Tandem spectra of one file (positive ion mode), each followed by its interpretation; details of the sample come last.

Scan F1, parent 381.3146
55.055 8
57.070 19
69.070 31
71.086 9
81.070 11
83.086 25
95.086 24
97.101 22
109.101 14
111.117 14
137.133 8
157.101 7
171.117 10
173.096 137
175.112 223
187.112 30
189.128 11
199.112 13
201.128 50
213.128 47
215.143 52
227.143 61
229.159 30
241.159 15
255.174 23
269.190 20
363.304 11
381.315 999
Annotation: Ion formula C27H41O+; adduct and structure open. (p = 1.00). Observed at 20.0 min.
Peak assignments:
m/z 57.070 C4H9+
m/z 69.070 C5H9+
m/z 71.086 C5H11+
m/z 81.070 C6H9+
m/z 83.086 C6H11+
m/z 95.086 C7H11+
m/z 97.101 C7H13+
m/z 109.101 C8H13+
m/z 111.117 C8H15+
m/z 171.117 C13H15+
m/z 173.096 C12H13O+
m/z 175.112 C12H15O+
m/z 187.112 C13H15O+
m/z 189.128 C13H17O+
m/z 199.112 C14H15O+
m/z 201.128 C14H17O+
m/z 213.128 C15H17O+
m/z 215.143 C15H19O+
m/z 227.143 C16H19O+
m/z 229.159 C16H21O+
m/z 241.159 C17H21O+
m/z 255.174 C18H23O+
m/z 269.190 C19H25O+
m/z 363.304 C27H39+ (H2O lost)
m/z 381.315 C27H41O+ precursor

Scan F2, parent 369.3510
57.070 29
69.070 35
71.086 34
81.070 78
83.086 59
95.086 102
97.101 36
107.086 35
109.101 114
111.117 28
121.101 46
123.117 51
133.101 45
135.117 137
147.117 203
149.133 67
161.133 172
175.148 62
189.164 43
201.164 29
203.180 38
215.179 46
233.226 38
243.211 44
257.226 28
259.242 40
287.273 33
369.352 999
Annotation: Ion formula C27H45+; adduct and structure open. Class: Steroids and steroid derivatives. (p = 1.00). Observed at 19.9 min.
Peak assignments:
m/z 57.070 C4H9+
m/z 69.070 C5H9+
m/z 71.086 C5H11+
m/z 81.070 C6H9+
m/z 83.086 C6H11+
m/z 95.086 C7H11+
m/z 97.101 C7H13+
m/z 107.086 C8H11+
m/z 109.101 C8H13+
m/z 111.117 C8H15+
m/z 121.101 C9H13+
m/z 123.117 C9H15+
m/z 133.101 C10H13+
m/z 135.117 C10H15+
m/z 147.117 C11H15+
m/z 149.133 C11H17+
m/z 161.133 C12H17+
m/z 175.148 C13H19+
m/z 189.164 C14H21+
m/z 201.164 C15H21+
m/z 203.180 C15H23+
m/z 215.179 C16H23+
m/z 233.226 C17H29+
m/z 243.211 C18H27+
m/z 257.226 C19H29+
m/z 259.242 C19H31+
m/z 287.273 C21H35+ (C6H10 lost)
m/z 369.352 C27H45+ precursor

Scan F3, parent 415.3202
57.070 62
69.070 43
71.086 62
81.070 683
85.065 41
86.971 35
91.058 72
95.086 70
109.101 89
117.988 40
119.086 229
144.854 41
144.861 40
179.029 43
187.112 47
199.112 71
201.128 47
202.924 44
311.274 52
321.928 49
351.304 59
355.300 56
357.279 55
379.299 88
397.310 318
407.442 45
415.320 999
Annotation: Ion formula C27H43O3+; adduct and structure open. (p = 0.99). Observed at 20.4 min.
Peak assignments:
m/z 57.070 C4H9+
m/z 69.070 C5H9+
m/z 71.086 C5H11+
m/z 81.070 C6H9+
m/z 85.065 C5H9O+
m/z 95.086 C7H11+
m/z 109.101 C8H13+
m/z 119.086 C9H11+
m/z 187.112 C13H15O+
m/z 199.112 C14H15O+
m/z 201.128 C14H17O+
m/z 311.274 C23H35+
m/z 351.304 C26H39+ (CH2O2 + H2O lost)
m/z 355.300 C25H39O+ (C2H4O2 lost)
m/z 357.279 C24H37O2+ (C3H6O lost)
m/z 379.299 C27H39O+ (2 H2O lost)
m/z 397.310 C27H41O2+ (H2O lost)
m/z 415.320 C27H43O3+ precursor

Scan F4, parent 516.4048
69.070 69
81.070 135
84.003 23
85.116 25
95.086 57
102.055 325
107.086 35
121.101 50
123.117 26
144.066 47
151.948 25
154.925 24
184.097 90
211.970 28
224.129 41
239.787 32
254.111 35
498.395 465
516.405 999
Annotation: Ion formula C32H54NO4+; adduct and structure open. (p = 0.97). Observed at 20.5 min.
Peak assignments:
m/z 69.070 C5H9+
m/z 81.070 C6H9+
m/z 95.086 C7H11+
m/z 102.055 C4H8NO2+
m/z 107.086 C8H11+
m/z 121.101 C9H13+
m/z 123.117 C9H15+
m/z 144.066 C6H10NO3+
m/z 184.097 C9H14NO3+
m/z 224.129 C12H18NO3+
m/z 498.395 C32H52NO3+ (H2O lost)
m/z 516.405 C32H54NO4+ precursor

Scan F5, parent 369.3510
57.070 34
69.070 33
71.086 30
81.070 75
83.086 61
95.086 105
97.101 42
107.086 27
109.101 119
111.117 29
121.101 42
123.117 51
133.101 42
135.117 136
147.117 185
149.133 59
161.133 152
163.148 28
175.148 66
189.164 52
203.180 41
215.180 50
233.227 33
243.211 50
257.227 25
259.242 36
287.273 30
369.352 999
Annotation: Ion formula C27H45+; adduct and structure open. Class: Steroids and steroid derivatives. (p = 1.00). Observed at 20.0 min.
Peak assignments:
m/z 57.070 C4H9+
m/z 69.070 C5H9+
m/z 71.086 C5H11+
m/z 81.070 C6H9+
m/z 83.086 C6H11+
m/z 95.086 C7H11+
m/z 97.101 C7H13+
m/z 107.086 C8H11+
m/z 109.101 C8H13+
m/z 111.117 C8H15+
m/z 121.101 C9H13+
m/z 123.117 C9H15+
m/z 133.101 C10H13+
m/z 135.117 C10H15+
m/z 147.117 C11H15+
m/z 149.133 C11H17+
m/z 161.133 C12H17+
m/z 163.148 C12H19+
m/z 175.148 C13H19+
m/z 189.164 C14H21+
m/z 203.180 C15H23+
m/z 215.180 C16H23+
m/z 233.227 C17H29+
m/z 243.211 C18H27+
m/z 257.227 C19H29+
m/z 259.242 C19H31+
m/z 287.273 C21H35+ (C6H10 lost)
m/z 369.352 C27H45+ precursor

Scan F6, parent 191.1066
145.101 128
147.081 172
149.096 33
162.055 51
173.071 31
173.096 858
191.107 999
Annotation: Ion formula C12H15O2+; adduct and structure open. (p = 1.00). Observed at 19.9 min.
Peak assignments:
m/z 145.101 C11H13+ (CH2O2 lost)
m/z 147.081 C10H11O+ (C2H4O lost)
m/z 173.096 C12H13O+ (H2O lost)
m/z 191.107 C12H15O2+ precursor

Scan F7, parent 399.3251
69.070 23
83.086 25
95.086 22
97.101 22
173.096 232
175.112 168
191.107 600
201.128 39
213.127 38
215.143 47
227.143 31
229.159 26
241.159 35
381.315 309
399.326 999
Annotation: Likely formula C27H42O2 ([M+H]+, ion C27H43O2+). (p = 0.90). Observed at 20.0 min.
Peak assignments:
m/z 83.086 C6H11+
m/z 173.096 C12H13O+
m/z 175.112 C12H15O+
m/z 191.107 C12H15O2+
m/z 201.128 C14H17O+
m/z 213.127 C15H17O+
m/z 215.143 C15H19O+
m/z 227.143 C16H19O+
m/z 229.159 C16H21O+
m/z 241.159 C17H21O+
m/z 381.315 C27H41O+ (H2O lost)
m/z 399.326 C27H43O2+ precursor
Structure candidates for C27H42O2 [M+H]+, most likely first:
44% CC(C)CCCC(C)C1CCC2C3=C(CCC21C)C1(C)CCC(O)CC1=CC3=O
6% CC1=C(C=CC2=CCCC3(C)C2CCC3C(C)CCCC(C)C)CC(O)CC1=O
50% something else

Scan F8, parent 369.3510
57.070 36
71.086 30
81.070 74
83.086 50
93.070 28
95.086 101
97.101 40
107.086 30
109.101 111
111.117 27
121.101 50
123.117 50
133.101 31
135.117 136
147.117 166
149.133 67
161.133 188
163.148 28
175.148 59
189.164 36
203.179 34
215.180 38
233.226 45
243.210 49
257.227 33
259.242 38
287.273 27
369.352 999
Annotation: Ion formula C27H45+; adduct and structure open. Class: Steroids and steroid derivatives. (p = 1.00). Observed at 20.4 min.
Peak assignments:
m/z 57.070 C4H9+
m/z 71.086 C5H11+
m/z 81.070 C6H9+
m/z 83.086 C6H11+
m/z 93.070 C7H9+
m/z 95.086 C7H11+
m/z 97.101 C7H13+
m/z 107.086 C8H11+
m/z 109.101 C8H13+
m/z 111.117 C8H15+
m/z 121.101 C9H13+
m/z 123.117 C9H15+
m/z 133.101 C10H13+
m/z 135.117 C10H15+
m/z 147.117 C11H15+
m/z 149.133 C11H17+
m/z 161.133 C12H17+
m/z 163.148 C12H19+
m/z 175.148 C13H19+
m/z 189.164 C14H21+
m/z 203.179 C15H23+
m/z 215.180 C16H23+
m/z 233.226 C17H29+
m/z 243.210 C18H27+
m/z 257.227 C19H29+
m/z 259.242 C19H31+
m/z 287.273 C21H35+ (C6H10 lost)
m/z 369.352 C27H45+ precursor

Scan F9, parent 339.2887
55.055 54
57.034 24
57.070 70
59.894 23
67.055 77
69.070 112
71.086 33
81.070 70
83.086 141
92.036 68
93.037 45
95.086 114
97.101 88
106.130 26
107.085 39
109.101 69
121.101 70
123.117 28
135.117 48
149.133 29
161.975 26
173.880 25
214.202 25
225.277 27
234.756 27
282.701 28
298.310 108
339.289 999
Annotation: Ion formula C21H39O3+; adduct and structure open. Class: Glycerolipids. (p = 1.00). Observed at 20.5 min.
Peak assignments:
m/z 55.055 C4H7+
m/z 57.034 C3H5O+
m/z 57.070 C4H9+
m/z 67.055 C5H7+
m/z 69.070 C5H9+
m/z 71.086 C5H11+
m/z 81.070 C6H9+
m/z 83.086 C6H11+
m/z 95.086 C7H11+
m/z 97.101 C7H13+
m/z 107.085 C8H11+
m/z 109.101 C8H13+
m/z 121.101 C9H13+
m/z 123.117 C9H15+
m/z 135.117 C10H15+
m/z 149.133 C11H17+
m/z 339.289 C21H39O3+ precursor

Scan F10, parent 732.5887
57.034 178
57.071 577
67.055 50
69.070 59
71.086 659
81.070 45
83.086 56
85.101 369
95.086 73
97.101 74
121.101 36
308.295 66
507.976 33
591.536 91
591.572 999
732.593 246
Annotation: Ion formula C41H83NO7P+; adduct and structure open. Class: Glycerophospholipids. (p = 0.98). Observed at 19.9 min.
Peak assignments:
m/z 57.034 C3H5O+
m/z 57.071 C4H9+
m/z 67.055 C5H7+
m/z 69.070 C5H9+
m/z 71.086 C5H11+
m/z 81.070 C6H9+
m/z 83.086 C6H11+
m/z 85.101 C6H13+
m/z 95.086 C7H11+
m/z 97.101 C7H13+
m/z 308.295 C20H38NO+
m/z 591.536 C38H71O4+
m/z 591.572 C39H75O3+
m/z 732.593 C41H83NO7P+ precursor

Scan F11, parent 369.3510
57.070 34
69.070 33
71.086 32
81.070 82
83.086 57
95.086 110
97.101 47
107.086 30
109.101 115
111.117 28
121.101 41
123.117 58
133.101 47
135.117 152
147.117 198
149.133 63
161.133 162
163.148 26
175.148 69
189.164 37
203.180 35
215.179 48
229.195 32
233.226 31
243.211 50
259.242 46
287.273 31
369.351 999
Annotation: Ion formula C27H45+; adduct and structure open. (p = 1.00). Observed at 20.3 min.
Peak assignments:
m/z 57.070 C4H9+
m/z 69.070 C5H9+
m/z 71.086 C5H11+
m/z 81.070 C6H9+
m/z 83.086 C6H11+
m/z 95.086 C7H11+
m/z 97.101 C7H13+
m/z 107.086 C8H11+
m/z 109.101 C8H13+
m/z 111.117 C8H15+
m/z 121.101 C9H13+
m/z 123.117 C9H15+
m/z 133.101 C10H13+
m/z 135.117 C10H15+
m/z 147.117 C11H15+
m/z 149.133 C11H17+
m/z 161.133 C12H17+
m/z 163.148 C12H19+
m/z 175.148 C13H19+
m/z 189.164 C14H21+
m/z 203.180 C15H23+
m/z 215.179 C16H23+
m/z 229.195 C17H25+
m/z 233.226 C17H29+
m/z 243.211 C18H27+
m/z 259.242 C19H31+
m/z 287.273 C21H35+ (C6H10 lost)
m/z 369.351 C27H45+ precursor

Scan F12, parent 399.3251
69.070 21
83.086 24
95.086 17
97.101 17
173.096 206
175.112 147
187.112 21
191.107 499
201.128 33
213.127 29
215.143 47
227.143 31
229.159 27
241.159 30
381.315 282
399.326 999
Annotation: Likely formula C27H42O2 ([M+H]+, ion C27H43O2+). Class: Steroids and steroid derivatives. (p = 0.90). Observed at 20.1 min.
Peak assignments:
m/z 69.070 C5H9+
m/z 83.086 C6H11+
m/z 173.096 C12H13O+
m/z 175.112 C12H15O+
m/z 187.112 C13H15O+
m/z 191.107 C12H15O2+
m/z 201.128 C14H17O+
m/z 213.127 C15H17O+
m/z 215.143 C15H19O+
m/z 227.143 C16H19O+
m/z 229.159 C16H21O+
m/z 241.159 C17H21O+
m/z 381.315 C27H41O+ (H2O lost)
m/z 399.326 C27H43O2+ precursor
Structure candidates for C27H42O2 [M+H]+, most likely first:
44% CC(C)CCCC(C)C1CCC2C3=C(CCC21C)C1(C)CCC(O)CC1=CC3=O
6% CC1=C(C=CC2=CCCC3(C)C2CCC3C(C)CCCC(C)C)CC(O)CC1=O
50% something else

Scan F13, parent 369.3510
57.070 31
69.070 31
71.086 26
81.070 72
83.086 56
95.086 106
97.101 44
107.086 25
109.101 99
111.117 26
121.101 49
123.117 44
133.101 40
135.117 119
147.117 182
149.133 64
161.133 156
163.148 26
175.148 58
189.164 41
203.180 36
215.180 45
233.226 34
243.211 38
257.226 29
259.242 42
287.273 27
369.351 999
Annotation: Ion formula C27H45+; adduct and structure open. Class: Steroids and steroid derivatives. (p = 1.00). Observed at 20.1 min.
Peak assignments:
m/z 57.070 C4H9+
m/z 69.070 C5H9+
m/z 71.086 C5H11+
m/z 81.070 C6H9+
m/z 83.086 C6H11+
m/z 95.086 C7H11+
m/z 97.101 C7H13+
m/z 107.086 C8H11+
m/z 109.101 C8H13+
m/z 111.117 C8H15+
m/z 121.101 C9H13+
m/z 123.117 C9H15+
m/z 133.101 C10H13+
m/z 135.117 C10H15+
m/z 147.117 C11H15+
m/z 149.133 C11H17+
m/z 161.133 C12H17+
m/z 163.148 C12H19+
m/z 175.148 C13H19+
m/z 189.164 C14H21+
m/z 203.180 C15H23+
m/z 215.180 C16H23+
m/z 233.226 C17H29+
m/z 243.211 C18H27+
m/z 257.226 C19H29+
m/z 259.242 C19H31+
m/z 287.273 C21H35+ (C6H10 lost)
m/z 369.351 C27H45+ precursor

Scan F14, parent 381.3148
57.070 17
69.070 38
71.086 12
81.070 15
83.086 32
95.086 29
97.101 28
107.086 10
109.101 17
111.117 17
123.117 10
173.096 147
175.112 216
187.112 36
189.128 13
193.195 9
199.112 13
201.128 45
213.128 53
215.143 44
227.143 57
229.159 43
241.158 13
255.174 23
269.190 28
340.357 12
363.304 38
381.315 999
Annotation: Ion formula C27H41O+; adduct and structure open. Class: Steroids and steroid derivatives. (p = 1.00). Observed at 19.9 min.
Peak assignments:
m/z 57.070 C4H9+
m/z 69.070 C5H9+
m/z 71.086 C5H11+
m/z 81.070 C6H9+
m/z 83.086 C6H11+
m/z 95.086 C7H11+
m/z 97.101 C7H13+
m/z 107.086 C8H11+
m/z 109.101 C8H13+
m/z 111.117 C8H15+
m/z 123.117 C9H15+
m/z 173.096 C12H13O+
m/z 175.112 C12H15O+
m/z 187.112 C13H15O+
m/z 189.128 C13H17O+
m/z 193.195 C14H25+
m/z 199.112 C14H15O+
m/z 201.128 C14H17O+
m/z 213.128 C15H17O+
m/z 215.143 C15H19O+
m/z 227.143 C16H19O+
m/z 229.159 C16H21O+
m/z 241.158 C17H21O+
m/z 255.174 C18H23O+
m/z 269.190 C19H25O+
m/z 363.304 C27H39+ (H2O lost)
m/z 381.315 C27H41O+ precursor

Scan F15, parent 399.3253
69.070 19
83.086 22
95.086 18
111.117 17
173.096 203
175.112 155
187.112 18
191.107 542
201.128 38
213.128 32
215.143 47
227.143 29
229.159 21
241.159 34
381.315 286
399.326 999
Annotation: Likely formula C27H42O2 ([M+H]+, ion C27H43O2+). Class: Steroids and steroid derivatives. (p = 0.90). Observed at 20.0 min.
Peak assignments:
m/z 83.086 C6H11+
m/z 173.096 C12H13O+
m/z 175.112 C12H15O+
m/z 191.107 C12H15O2+
m/z 201.128 C14H17O+
m/z 213.128 C15H17O+
m/z 215.143 C15H19O+
m/z 227.143 C16H19O+
m/z 241.159 C17H21O+
m/z 381.315 C27H41O+ (H2O lost)
m/z 399.326 C27H43O2+ precursor
Structure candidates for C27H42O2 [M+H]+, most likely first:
44% CC(C)CCCC(C)C1CCC2C3=C(CCC21C)C1(C)CCC(O)CC1=CC3=O
6% CC1=C(C=CC2=CCCC3(C)C2CCC3C(C)CCCC(C)C)CC(O)CC1=O
50% something else

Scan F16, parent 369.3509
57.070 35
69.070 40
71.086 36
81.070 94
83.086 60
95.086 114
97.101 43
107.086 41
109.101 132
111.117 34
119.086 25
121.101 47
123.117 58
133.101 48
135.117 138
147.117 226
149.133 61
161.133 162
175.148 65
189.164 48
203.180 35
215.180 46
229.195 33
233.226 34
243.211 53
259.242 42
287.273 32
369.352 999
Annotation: Ion formula C27H45+; adduct and structure open. (p = 1.00). Observed at 20.2 min.
Peak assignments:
m/z 57.070 C4H9+
m/z 69.070 C5H9+
m/z 71.086 C5H11+
m/z 81.070 C6H9+
m/z 83.086 C6H11+
m/z 95.086 C7H11+
m/z 97.101 C7H13+
m/z 107.086 C8H11+
m/z 109.101 C8H13+
m/z 111.117 C8H15+
m/z 119.086 C9H11+
m/z 121.101 C9H13+
m/z 123.117 C9H15+
m/z 133.101 C10H13+
m/z 135.117 C10H15+
m/z 147.117 C11H15+
m/z 149.133 C11H17+
m/z 161.133 C12H17+
m/z 175.148 C13H19+
m/z 189.164 C14H21+
m/z 203.180 C15H23+
m/z 215.180 C16H23+
m/z 229.195 C17H25+
m/z 233.226 C17H29+
m/z 243.211 C18H27+
m/z 259.242 C19H31+
m/z 287.273 C21H35+ (C6H10 lost)
m/z 369.352 C27H45+ precursor

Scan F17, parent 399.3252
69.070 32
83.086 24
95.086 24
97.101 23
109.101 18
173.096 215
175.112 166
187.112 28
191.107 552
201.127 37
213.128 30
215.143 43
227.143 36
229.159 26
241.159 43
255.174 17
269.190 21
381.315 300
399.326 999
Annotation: Likely formula C27H42O2 ([M+H]+, ion C27H43O2+). Class: Steroids and steroid derivatives. (p = 0.90). Observed at 19.9 min.
Peak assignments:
m/z 69.070 C5H9+
m/z 83.086 C6H11+
m/z 95.086 C7H11+
m/z 97.101 C7H13+
m/z 173.096 C12H13O+
m/z 175.112 C12H15O+
m/z 187.112 C13H15O+
m/z 191.107 C12H15O2+
m/z 201.127 C14H17O+
m/z 213.128 C15H17O+
m/z 215.143 C15H19O+
m/z 227.143 C16H19O+
m/z 229.159 C16H21O+
m/z 241.159 C17H21O+
m/z 381.315 C27H41O+ (H2O lost)
m/z 399.326 C27H43O2+ precursor
Structure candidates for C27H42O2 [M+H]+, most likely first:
44% CC(C)CCCC(C)C1CCC2C3=C(CCC21C)C1(C)CCC(O)CC1=CC3=O
6% CC1=C(C=CC2=CCCC3(C)C2CCC3C(C)CCCC(C)C)CC(O)CC1=O
50% something else

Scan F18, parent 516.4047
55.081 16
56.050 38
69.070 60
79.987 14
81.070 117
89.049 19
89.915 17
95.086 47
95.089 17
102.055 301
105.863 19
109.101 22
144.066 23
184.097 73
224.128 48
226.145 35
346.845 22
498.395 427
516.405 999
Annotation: Ion formula C32H54NO4+; adduct and structure open. (p = 0.97). Observed at 20.6 min.
Peak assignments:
m/z 56.050 C3H6N+
m/z 69.070 C5H9+
m/z 81.070 C6H9+
m/z 95.086 C7H11+
m/z 102.055 C4H8NO2+
m/z 109.101 C8H13+
m/z 144.066 C6H10NO3+
m/z 184.097 C9H14NO3+
m/z 224.128 C12H18NO3+
m/z 226.145 C12H20NO3+
m/z 498.395 C32H52NO3+ (H2O lost)
m/z 516.405 C32H54NO4+ precursor

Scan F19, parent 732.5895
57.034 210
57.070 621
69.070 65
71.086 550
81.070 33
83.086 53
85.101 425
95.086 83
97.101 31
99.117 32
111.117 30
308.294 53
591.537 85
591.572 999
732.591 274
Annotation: Ion formula C41H83NO7P+; adduct and structure open. Class: Glycerophospholipids. (p = 0.98). Observed at 19.8 min.
Peak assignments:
m/z 57.034 C3H5O+
m/z 57.070 C4H9+
m/z 69.070 C5H9+
m/z 71.086 C5H11+
m/z 83.086 C6H11+
m/z 85.101 C6H13+
m/z 95.086 C7H11+
m/z 591.537 C38H71O4+
m/z 591.572 C39H75O3+
m/z 732.591 C41H83NO7P+ precursor

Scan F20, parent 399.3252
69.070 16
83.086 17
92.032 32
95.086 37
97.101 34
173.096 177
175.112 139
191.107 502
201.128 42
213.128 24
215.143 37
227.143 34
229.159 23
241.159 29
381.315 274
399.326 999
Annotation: Ion formula C27H43O2+; adduct and structure open. (p = 1.00). Observed at 20.2 min.
Peak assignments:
m/z 95.086 C7H11+
m/z 97.101 C7H13+
m/z 173.096 C12H13O+
m/z 175.112 C12H15O+
m/z 191.107 C12H15O2+
m/z 201.128 C14H17O+
m/z 213.128 C15H17O+
m/z 215.143 C15H19O+
m/z 227.143 C16H19O+
m/z 229.159 C16H21O+
m/z 241.159 C17H21O+
m/z 381.315 C27H41O+ (H2O lost)
m/z 399.326 C27H43O2+ precursor

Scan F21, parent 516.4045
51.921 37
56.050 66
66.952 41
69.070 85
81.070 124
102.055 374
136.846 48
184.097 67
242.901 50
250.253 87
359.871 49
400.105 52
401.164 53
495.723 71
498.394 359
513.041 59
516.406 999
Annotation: Ion formula C32H54NO4+; adduct and structure open. (p = 0.97). Observed at 19.9 min.
Peak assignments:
m/z 56.050 C3H6N+
m/z 69.070 C5H9+
m/z 81.070 C6H9+
m/z 102.055 C4H8NO2+
m/z 184.097 C9H14NO3+
m/z 250.253 C17H32N+
m/z 498.394 C32H52NO3+ (H2O lost)
m/z 516.406 C32H54NO4+ precursor

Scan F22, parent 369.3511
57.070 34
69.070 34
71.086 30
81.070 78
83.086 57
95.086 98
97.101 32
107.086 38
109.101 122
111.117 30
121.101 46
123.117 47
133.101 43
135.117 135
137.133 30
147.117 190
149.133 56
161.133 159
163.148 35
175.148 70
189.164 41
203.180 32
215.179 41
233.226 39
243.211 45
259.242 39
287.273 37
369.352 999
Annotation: Ion formula C27H45+; adduct and structure open. Class: Steroids and steroid derivatives. (p = 1.00). Observed at 20.3 min.
Peak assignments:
m/z 57.070 C4H9+
m/z 69.070 C5H9+
m/z 71.086 C5H11+
m/z 81.070 C6H9+
m/z 83.086 C6H11+
m/z 95.086 C7H11+
m/z 97.101 C7H13+
m/z 107.086 C8H11+
m/z 109.101 C8H13+
m/z 111.117 C8H15+
m/z 121.101 C9H13+
m/z 123.117 C9H15+
m/z 133.101 C10H13+
m/z 135.117 C10H15+
m/z 137.133 C10H17+
m/z 147.117 C11H15+
m/z 149.133 C11H17+
m/z 161.133 C12H17+
m/z 163.148 C12H19+
m/z 175.148 C13H19+
m/z 189.164 C14H21+
m/z 203.180 C15H23+
m/z 215.179 C16H23+
m/z 233.226 C17H29+
m/z 243.211 C18H27+
m/z 259.242 C19H31+
m/z 287.273 C21H35+ (C6H10 lost)
m/z 369.352 C27H45+ precursor

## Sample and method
Species: Caenorhabditis elegans
Acquired on: Q Exactive HF
Method: positive mode, MS2 top10
Strain: N2 (wild type)
Material: worm body (endo-metabolome)
Genotype: wild type
Data set: Serotonin biosynthesis and metabolism in C. elegans
